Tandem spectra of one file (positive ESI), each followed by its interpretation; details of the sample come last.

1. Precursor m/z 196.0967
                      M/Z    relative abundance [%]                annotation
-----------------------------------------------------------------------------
                 196.0966                        82  C10H14NO3+ (precursor)
                 110.0600                         4
                 101.0596                        60 C5H9O2+ (loss of C5H5NO)
                  96.0443                       100 C5H6NO+ (loss of C5H8O2)
                  87.0441                         4
                  83.0492                        13 C5H7O+ (loss of C5H7NO2)
                  59.0495                         5 C3H7O+ (loss of C7H7NO2)
                  55.0547                        27 C4H7+ (loss of C6H7NO3)
Identity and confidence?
Ion formula C10H14NO3+; adduct and structure open. Retention 22 s.
Chance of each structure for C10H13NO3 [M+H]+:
5-(4-oxo-1-pyridinyl)pentanoic acid, O=C(O)CCCCn1ccc(=O)cc1 (14%)
O=C([O-])CCCC[n+]1cccc(O)c1 (in silico) (3%)
other (83%)

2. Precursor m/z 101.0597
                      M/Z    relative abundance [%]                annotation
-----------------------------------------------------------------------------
                 101.0596                        37     C5H9O2+ (precursor)
                  88.0230                         4
                  84.0444                         4
                  83.0491                        16    C5H7O+ (loss of H2O)
                  79.0179                        12
                  72.0809                         7
                  59.0495                        32  C3H7O+ (loss of C2H2O)
                  57.0532                         3
                  56.9652                        19
                  56.0499                        48
                  55.0547                       100   C4H7+ (loss of CH2O2)
What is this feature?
Likely formula C5H8O2 ([M+H]+, ion C5H9O2+). Retention 16 s.
Chance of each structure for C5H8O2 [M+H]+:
5-valerolactone, O=C1CCCCO1 (25%)
4-pentenoic acid, C=CCCC(=O)O (5%)
Gamma-Valerolactone, CC1CCC(=O)O1 (5%)
Glutaraldehyde, O=CCCCC=O (3%)
other (62%)

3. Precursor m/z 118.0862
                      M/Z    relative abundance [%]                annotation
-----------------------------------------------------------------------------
                 118.0860                        16   C5H12NO2+ (precursor)
                 102.0627                         4
                 101.0595                       100   C5H9O2+ (loss of NH3)
                 100.0755                        30  C5H10NO+ (loss of H2O)
                  83.0491                         8 C5H7O+ (loss of H2O + NH3)
                  82.0651                         5  C5H8N+ (loss of 2 H2O)
                  72.0809                        62 C4H10N+ (loss of CH2O2)
                  59.0495                         7 C3H7O+ (loss of C2H5NO)
                  56.0498                        27 C3H6N+ (loss of C2H6O2)
                  55.0546                        30  C4H7+ (loss of CH5NO2)
Best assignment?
Tentative: 5-aminopentanoate (C5H11NO2, [M+H]+), NCCCCC(=O)O, or a close isomer. Ambiguous: 3-Amino-2,2-dimethylpropanoic acid (CC(C)(CN)C(=O)O) fits too. Retention 16 s.

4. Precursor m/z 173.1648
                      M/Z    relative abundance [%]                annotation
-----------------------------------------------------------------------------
                 173.1647                        52   C9H21N2O+ (precursor)
                 156.1382                        45  C9H18NO+ (loss of NH3)
                 150.0141                        40
                 149.9610                         9
                 149.9403                         7
                 148.9767                         7
                 146.9612                        30
                 132.0034                         7
                 131.1178                        24 C6H15N2O+ (loss of C3H6)
                 128.9506                        41
                 128.0703                         7
                 125.9610                         5
                 123.9453                        13
                 122.0191                        23
                 114.0913                        48 C6H12NO+ (loss of C3H9N)
                 113.9636                         9
                 105.9348                        15
                 103.1229                         8 C5H15N2+ (loss of C4H6O)
                 100.0756                        14 C5H10NO+ (loss of C4H11N)
                  90.9476                         8
                  88.9684                         8
                  86.0964                       100 C5H12N+ (loss of C4H9NO)
                  84.0809                         6 C5H10N+ (loss of C4H11NO)
                  72.9373                         6
                  72.0810                        12 C4H10N+ (loss of C5H11NO)
                  71.0494                         7 C4H7O+ (loss of C5H14N2)
                  70.0652                         5 C4H8N+ (loss of C5H13NO)
                  55.9348                        12
Annotation?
Likely formula C9H20N2O ([M+H]+, ion C9H21N2O+). Retention 28 s.

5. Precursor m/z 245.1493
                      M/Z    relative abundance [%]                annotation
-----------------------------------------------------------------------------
                 245.1494                       100 C11H21N2O4+ (precursor)
                 212.0910                         5
                 208.0969                         2
                 200.1272                         8 C10H18NO3+ (loss of CH3NO)
                 200.0911                         3 C9H14NO4+ (loss of C2H7N)
                 182.0806                         2 C9H12NO3+ (loss of C2H9NO)
                 166.0859                         4 C9H12NO2+ (loss of C2H9NO2)
                 145.0971                         4 C6H13N2O2+ (loss of C5H8O2)
                 143.1177                        10 C7H15N2O+ (loss of C4H6O3)
                 141.1024                         3 C7H13N2O+ (loss of C4H8O3)
                 132.0655                        19 C5H10NO3+ (loss of C6H11NO)
                 130.0860                         4 C6H12NO2+ (loss of C5H9NO2)
                 129.1021                         3 C6H13N2O+ (loss of C5H8O3)
                 128.0707                         2 C6H10NO2+ (loss of C5H11NO2)
                 118.0863                        17 C5H12NO2+ (loss of C6H9NO2)
                 116.0707                         8 C5H10NO2+ (loss of C6H11NO2)
                 101.0597                        17 C5H9O2+ (loss of C6H12N2O2)
                 100.0756                        31 C5H10NO+ (loss of C6H11NO3)
                  98.0600                         2 C5H8NO+ (loss of C6H13NO3)
                  86.0965                        26 C5H12N+ (loss of C6H9NO4)
                  86.0601                         5 C4H8NO+ (loss of C7H13NO3)
                  84.0808                        17 C5H10N+ (loss of C6H11NO4)
                  84.0444                         3 C4H6NO+ (loss of C7H15NO3)
                  83.0492                         3 C5H7O+ (loss of C6H14N2O3)
                  72.0810                         4 C4H10N+ (loss of C7H11NO4)
                  70.0654                        12 C4H8N+ (loss of C7H13NO4)
                  56.0499                         3 C3H6N+ (loss of C8H15NO4)
                  55.0547                         3 C4H7+ (loss of C7H14N2O4)
Which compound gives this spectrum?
Likely formula C11H20N2O4 ([M+H]+, ion C11H21N2O4+). Likely class: Carboxylic acids and derivatives. Retention 29 s.
Chance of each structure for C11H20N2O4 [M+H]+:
CC(C)CC(N)C(=O)N1CC(O)CC1C(=O)O (14%)
isoleucyl-hydroxyproline, CCC(C)C(N)C(=O)N1CC(O)CC1C(=O)O (4%)
other (82%)

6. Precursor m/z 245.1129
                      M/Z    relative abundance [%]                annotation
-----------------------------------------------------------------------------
                 245.1132                       100 C10H17N2O5+ (precursor)
                 230.0894                         9             C9H14N2O5+•
                 227.1023                        15 C10H15N2O4+ (loss of H2O)
                 227.0680                         5
                 209.0921                        10 C10H13N2O3+ (loss of 2 H2O)
                 200.0555                         5 C8H10NO5+ (loss of C2H7N)
                 199.1074                         5 C9H15N2O3+ (loss of CH2O2)
                 191.0817                         5 C10H11N2O2+ (loss of 3 H2O)
                 186.1000                        12
                 186.0867                         4
                 179.0814                         6 C9H11N2O2+ (loss of CH6O3)
                 167.0814                        10 C8H11N2O2+ (loss of C2H6O3)
                 163.0501                         4 C8H7N2O2+ (loss of C2H10O3)
                 155.0449                         4 C6H7N2O3+ (loss of C4H10O2)
                 147.0762                         9 C5H11N2O3+ (loss of C5H6O2)
                 133.0607                         5 C4H9N2O3+ (loss of C6H8O2)
                 132.0768                        12
                 130.0500                         6 C5H8NO3+ (loss of C5H9NO2)
                 116.0705                         8 C5H10NO2+ (loss of C5H7NO3)
                 114.0662                         9
                 113.0346                         5 C4H5N2O2+ (loss of C6H12O3)
                 112.0505                        13
                  86.0965                        13 C5H12N+ (loss of C5H5NO5)
                  86.0601                         6 C4H8NO+ (loss of C6H9NO4)
                  84.0808                        20 C5H10N+ (loss of C5H7NO5)
                  84.0445                         5 C4H6NO+ (loss of C6H11NO4)
                  72.0810                         7 C4H10N+ (loss of C6H7NO5)
                  70.0654                        48 C4H8N+ (loss of C6H9NO5)
Best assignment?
Likely formula C10H16N2O5 ([M+H]+, ion C10H17N2O5+). Retention 19 s.
Chance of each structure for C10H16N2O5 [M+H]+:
Prolylglutamic acid, O=C(O)CCC(NC(=O)C1CCCN1)C(=O)O (23%)
Glu-Pro, NC(CCC(=O)O)C(=O)N1CCCC1C(=O)O (4%)
other (73%)

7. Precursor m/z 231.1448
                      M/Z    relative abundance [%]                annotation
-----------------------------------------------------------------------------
                 231.1456                        18  C9H19N4O3+ (precursor)
                 189.1232                         5 C8H17N2O3+ (loss of CH2N2)
                 137.0596                         7
                 128.1067                         3
                 126.0913                        14 C7H12NO+ (loss of C2H7N3O2)
                 125.0232                         3
                 118.0861                         5 C5H12NO2+ (loss of C4H7N3O)
                 115.0389                         5 C5H7O3+ (loss of C4H12N4)
                 114.0661                       100 C4H8N3O+ (loss of C5H11NO2)
                 101.0233                         4 C4H5O3+ (loss of C5H14N4)
                  97.0283                         3
                  96.0443                         4
                  84.0808                         8 C5H10N+ (loss of C4H9N3O3)
What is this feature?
Likely formula C9H18N4O3 ([M+H]+, ion C9H19N4O3+). Likely class: Carboxylic acids and derivatives. Retention 29 s.
Chance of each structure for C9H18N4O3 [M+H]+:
CC(C)C(NC(=O)CN(C)C(=N)N)C(=O)O (30%)
CC(NC(=N)N)C(=O)NC(C(=O)O)C(C)C (in silico) (7%)
other (63%)

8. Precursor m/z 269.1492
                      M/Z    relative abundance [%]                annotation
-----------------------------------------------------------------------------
                 269.1490                       100 C13H21N2O4+ (precursor)
                 251.1390                         2 C13H19N2O3+ (loss of H2O)
                 234.0764                         2
                 223.9867                         2
                 207.1129                         3 C11H15N2O2+ (loss of C2H6O2)
                 199.1074                         3 C9H15N2O3+ (loss of C4H6O)
                 179.1540                         6 C11H19N2+ (loss of C2H2O4)
                 169.0970                        23 C8H13N2O2+ (loss of C5H8O2)
                 163.0859                         2 C9H11N2O+ (loss of C4H10O3)
                 156.0767                         2
                 155.0427                         2
                 152.0703                         3 C8H10NO2+ (loss of C5H11NO2)
                 140.0703                         1 C7H10NO2+ (loss of C6H11NO2)
                 127.0857                         1 C6H11N2O+ (loss of C7H10O3)
                 123.0916                         2 C7H11N2+ (loss of C6H10O4)
                 120.0807                         2 C8H10N+ (loss of C5H11NO4)
                 116.0705                         3 C5H10NO2+ (loss of C8H11NO2)
                 114.0661                         3
                 110.0713                         5
                 101.0597                        10 C5H9O2+ (loss of C8H12N2O2)
                  86.0964                         2 C5H12N+ (loss of C8H9NO4)
                  84.0808                         8 C5H10N+ (loss of C8H11NO4)
                  83.0492                         3 C5H7O+ (loss of C8H14N2O3)
                  81.0335                         1 C5H5O+ (loss of C8H16N2O3)
                  72.0809                         2 C4H10N+ (loss of C9H11NO4)
                  70.0654                         6 C4H8N+ (loss of C9H13NO4)
                  69.0450                        16                 C3H5N2+
                  55.0546                         4                   C4H7+
Which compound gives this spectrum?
Tentative composition C13H21N2O4+. Retention 31 s.

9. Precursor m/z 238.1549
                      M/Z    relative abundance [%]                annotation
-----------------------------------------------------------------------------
                 238.1548                        20 C12H20N3O2+ (precursor)
                 221.1284                        13 C12H17N2O2+ (loss of NH3)
                 193.0969                         5 C10H13N2O2+ (loss of C2H7N)
                 176.0705                        37
                 164.0704                         4 C9H10NO2+ (loss of C3H10N2)
                 150.0549                        30 C8H8NO2+ (loss of C4H12N2)
                 132.0807                        13 C9H10N+ (loss of C3H10N2O2)
                 114.0661                         6 C4H8N3O+ (loss of C8H12O)
                 101.1073                        57 C5H13N2+ (loss of C7H7NO2)
                 101.0596                         4
                  84.0808                        11 C5H10N+ (loss of C7H10N2O2)
                  72.0810                        48 C4H10N+ (loss of C8H10N2O2)
                  70.0654                         5 C4H8N+ (loss of C8H12N2O2)
                  58.0656                       100 C3H8N+ (loss of C9H12N2O2)
Identity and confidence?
Ion formula C12H20N3O2+; adduct and structure open. Retention 20 s.

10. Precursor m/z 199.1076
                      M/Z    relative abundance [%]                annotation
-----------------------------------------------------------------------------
                 199.1076                       100  C9H15N2O3+ (precursor)
                 193.0020                         4
                 182.0803                         5 C9H12NO3+ (loss of NH3)
                 181.0970                        88 C9H13N2O2+ (loss of H2O)
                 180.0647                         6
                 174.9920                         5
                 164.0906                         5
                 163.0865                        91 C9H11N2O+ (loss of 2 H2O)
                 158.9616                         4
                 153.1014                         4 C8H13N2O+ (loss of CH2O2)
                 152.0709                         9 C8H10NO2+ (loss of CH5NO)
                 151.0866                        18 C8H11N2O+ (loss of CH4O2)
                 146.9611                        10
                 145.0760                         4 C9H9N2+ (loss of 3 H2O)
                 137.0705                         7 C7H9N2O+ (loss of C2H6O2)
                 135.9452                         4
                 135.0914                        13 C8H11N2+ (loss of CH2O2 + H2O)
                 133.0758                        13 C8H9N2+ (loss of CH6O3)
                 128.9505                        13
                 125.0026                         6
                 121.0758                         6 C7H9N2+ (loss of C2H6O3)
                 120.0679                         4
                 110.0599                         4 C6H8NO+ (loss of C3H7NO2)
                 100.0759                         4 C5H10NO+ (loss of C4H5NO2)
                  84.0808                         9 C5H10N+ (loss of C4H5NO3)
                  74.0966                         8 C4H12N+ (loss of C5H3NO3)
                  72.0810                         6 C4H10N+ (loss of C5H5NO3)
                  70.0654                         8 C4H8N+ (loss of C5H7NO3)
Annotation?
Likely formula C9H14N2O3 ([M+H]+, ion C9H15N2O3+). Retention 25 s.
Chance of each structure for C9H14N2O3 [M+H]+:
2-Methyl-3-(2',3',4'-trihydroxybutyl)pyrazine, Cc1nccnc1CC(O)C(O)CO (8%)
4-(6-methylpyrazin-2-yl)butane-1,2,3-triol, Cc1cncc(CC(O)C(O)CO)n1 (4%)
other (88%)

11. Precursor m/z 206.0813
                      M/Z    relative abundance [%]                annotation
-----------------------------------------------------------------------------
                 206.0782                         7
                 178.0499                         4
                 162.1026                         3
                 111.0440                       100 C6H7O2+ (loss of C5H5NO)
                 108.0443                        15 C6H6NO+ (loss of C5H6O2)
                  96.0444                        12 C5H6NO+ (loss of C6H6O2)
                  95.0604                         4
                  84.0808                         4
                  83.0492                        25 C5H7O+ (loss of C6H5NO2)
                  55.0547                         4
Identity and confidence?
Ion formula C11H12NO3+; adduct and structure open. Retention 25 s.

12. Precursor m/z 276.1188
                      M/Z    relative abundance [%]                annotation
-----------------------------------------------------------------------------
                 276.1178                        64 C10H18N3O6+ (precursor)
                 258.1341                        25
                 258.1069                        22
                 257.1107                        13
                 231.1338                        21
                 213.1232                        11
                 197.0923                         9 C9H13N2O3+ (loss of CH5NO3)
                 144.0653                        10 C6H10NO3+ (loss of C4H8N2O3)
                 139.0503                         9 C6H7N2O2+ (loss of C4H11NO4)
                 138.0549                        20 C7H8NO2+ (loss of C3H10N2O4)
                 132.0769                        11 C4H10N3O2+ (loss of C6H8O4)
                 130.0863                        27 C6H12NO2+ (loss of C4H6N2O4)
                 130.0499                        15 C5H8NO3+ (loss of C5H10N2O3)
                 128.0708                        10 C6H10NO2+ (loss of C4H8N2O4)
                 126.0551                        12 C6H8NO2+ (loss of C4H10N2O4)
                 116.0704                        14 C5H10NO2+ (loss of C5H8N2O4)
                 114.0662                        12 C4H8N3O+ (loss of C6H10O5)
                 114.0550                        11 C5H8NO2+ (loss of C5H10N2O4)
                 112.9997                        14
                 102.0550                        10 C4H8NO2+ (loss of C6H10N2O4)
                  98.0600                        10 C5H8NO+ (loss of C5H10N2O5)
                  97.0284                        12 C5H5O2+ (loss of C5H13N3O4)
                  96.0444                         9 C5H6NO+ (loss of C5H12N2O5)
                  84.0809                       100 C5H10N+ (loss of C5H8N2O6)
                  84.0445                        27 C4H6NO+ (loss of C6H12N2O5)
                  81.0336                        14 C5H5O+ (loss of C5H13N3O5)
                  72.0810                         9                 C4H10N+
                  70.0654                        29                  C4H8N+
Identity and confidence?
Likely formula C10H17N3O6 ([M+H]+, ion C10H18N3O6+). Retention 20 s.

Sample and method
Organism: Mus musculus
MS platform: Q Exactive
Study design: Fecal metabolomics of mice on different diets (high-fat, low-fat, normal chow) comparing wild type with Fpr1 knockout mice, plus ob/ob mice. The study asks how Fpr1 loss and diet shape the gut metabolome in type 2 diabetes models.
Preparation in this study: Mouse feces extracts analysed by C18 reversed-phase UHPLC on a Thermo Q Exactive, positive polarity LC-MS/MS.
This injection: medium: normal chow diet; genotype: wild type; material: feces
Study: SEED - Fpr1
MassIVE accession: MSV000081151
